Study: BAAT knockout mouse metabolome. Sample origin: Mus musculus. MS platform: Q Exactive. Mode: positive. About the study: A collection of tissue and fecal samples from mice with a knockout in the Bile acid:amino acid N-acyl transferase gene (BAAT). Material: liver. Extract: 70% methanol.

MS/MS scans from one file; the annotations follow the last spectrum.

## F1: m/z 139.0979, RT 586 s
• 98.071[100] C4H8N3+ (loss of C2H3N)
• 81.045[28] C4H5N2+ (loss of C2H6N2)
• 122.071[19] C6H8N3+ (loss of NH3)
• 57.045[16] C2H5N2+ (loss of C4H6N2)
• 54.034[8] C3H4N+ (loss of C3H7N3)
• 139.098[7] C6H11N4+ (precursor)
• 71.060[4]
## F2: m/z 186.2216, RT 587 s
• 186.222[100] C12H28N+ (precursor)
• 130.159[24] C8H20N+ (loss of C4H8)
• 57.070[12] C4H9+
• 74.096[10] C4H12N+
• 86.046[2]
• 165.112[2]
• 70.067[2]
• 166.973[2]
• 52.041[1]
## F3: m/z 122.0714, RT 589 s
• 122.071[100] C6H8N3+ (precursor)
• 81.045[29] C4H5N2+ (loss of C2H3N)
• 54.034[9] C3H4N+ (loss of C3H4N2)
• 95.060[8] C5H7N2+ (loss of HCN)
• 105.045[5] C6H5N2+ (loss of NH3)
• 82.053[4]
• 56.050[3] C3H6N+ (loss of C3H2N2)
• 80.948[2]
• 64.018[2] C4H2N+ (loss of C2H6N2)
• 104.070[2]
• 68.050[2] C4H6N+ (loss of C2H2N2)
• 114.109[2]
• 63.039[2]
• 52.079[1]

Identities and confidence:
F1 (139.0979): The ion is C6H11N4+.
F2 (186.2216): The ion is C12H28N+. Likely class: Organonitrogen compounds. Confidence 1.00.
F3 (122.0714): The ion is C6H8N3+. Confidence 1.00.
